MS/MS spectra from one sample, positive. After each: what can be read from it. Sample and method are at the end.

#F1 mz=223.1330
53.8923 : 142, 53.9027 : 190, 53.9154 : 141, 53.9277 : 166, 53.9393 : 163, 53.9508 : 136, 92.1078 : 136, 135.0439 : 383 C8H7O2+ (loss of C5H12O), 153.0545 : 489 C8H9O3+ (loss of C5H10), 167.0701 : 1000 C9H11O3+ (loss of C4H8)
Which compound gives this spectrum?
Composition C13H19O3+; not identified further. Retention 10.3 min.

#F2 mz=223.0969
53.8970 : 42, 53.8995 : 32, 53.9103 : 32, 53.9144 : 42, 149.0233 : 91 C8H5O3+ (loss of C4H10O), 163.0753 : 117 C10H11O2+ (loss of C2H4O2), 177.0911 : 95 C11H13O2+ (loss of CH2O2), 181.0859 : 1000 C10H13O3+ (loss of C2H2O), 205.0859 : 164 C12H13O3+ (loss of H2O), 205.1594 : 33
What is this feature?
Ion C12H15O4+, likely [M+H]+ of C12H14O4; structure open. Retention 7.4 min.

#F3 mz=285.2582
135.1167 : 287 C10H15+, 147.1168 : 185 C11H15+, 149.1325 : 616 C11H17+, 161.1327 : 285 C12H17+, 163.1482 : 262 C12H19+, 175.1482 : 597 C13H19+, 189.1638 : 1000 C14H21+ (loss of C7H12), 203.1795 : 768 C15H23+ (loss of C6H10), 215.1796 : 338 C16H23+ (loss of C5H10), 229.1954 : 332 C17H25+ (loss of C4H8)
Identity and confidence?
Composition C21H33+; not identified further. Retention 9.1 min.

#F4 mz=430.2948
143.1811 : 43, 192.1874 : 38, 262.8532 : 33, 309.2578 : 765 C23H33+, 319.2422 : 128 C24H31+, 337.2529 : 371 C24H33O+ (loss of C2H7NO3), 341.1617 : 117, 343.3167 : 32, 355.2631 : 1000 C24H35O2+ (loss of C2H5NO2), 412.2839 : 226 C26H38NO3+ (loss of H2O)
What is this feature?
Composition C26H40NO4+; not identified further. Retention 8.1 min.
Ranked candidates for C26H41NO5 [M+H-H2O]+: CC(CCC(=O)NCC(=O)O)C1CCC2C3CCC4CC(O)CCC4(C)C3CC(=O)C12C (in silico): 0.11; none of these: 0.89

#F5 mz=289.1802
92.1236 : 126, 151.0751 : 313 C9H11O2+, 151.1114 : 139 C10H15O+, 163.0753 : 848 C10H11O2+, 175.0754 : 216 C11H11O2+, 189.0909 : 393 C12H13O2+, 191.1065 : 718 C12H15O2+ (loss of C6H10O), 192.1753 : 137, 193.0857 : 460 C11H13O3+ (loss of C7H12), 271.1694 : 1000 C18H23O2+ (loss of H2O)
What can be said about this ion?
Composition C18H25O3+; not identified further. Retention 8.1 min.

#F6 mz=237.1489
135.0802 : 93 C9H11O+, 149.1323 : 212 C11H17+ (loss of C3H4O3), 159.1161 : 95 C12H15+ (loss of C2H6O3), 173.1328 : 262 C13H17+ (loss of CH2O2 + H2O), 177.1269 : 97 C12H17O+ (loss of C2H4O2), 191.1432 : 253 C13H19O+ (loss of CH2O2), 201.1275 : 344 C14H17O+ (loss of 2 H2O), 209.1541 : 119 C13H21O2+ (loss of CO), 219.1020 : 235, 219.1380 : 1000 C14H19O2+ (loss of H2O)
Best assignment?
Composition C14H21O3+; not identified further. Retention 7.0 min.

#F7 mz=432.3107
192.1242 : 53, 192.1452 : 54, 192.2023 : 57, 262.8418 : 59, 341.1235 : 46, 341.1771 : 205, 341.2883 : 48, 343.3051 : 68, 353.3209 : 62, 414.3004 : 1000 C26H40NO3+ (loss of H2O)
Which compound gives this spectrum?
Composition C26H42NO4+; not identified further. Retention 9.1 min.

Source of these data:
Sample origin: Homo sapiens
MS platform: LTQ Orbitrap
Treatment: blueberry (Vaccinium corymbosum) supplement
Time: 30 min
Method: positive ionization, DDA, LTQ Orbitrap
Material: urine
Title: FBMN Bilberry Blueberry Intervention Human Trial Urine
Keywords: Metabolomics, Clinical trial, Human Urine, High Resolution LC-MS
MassIVE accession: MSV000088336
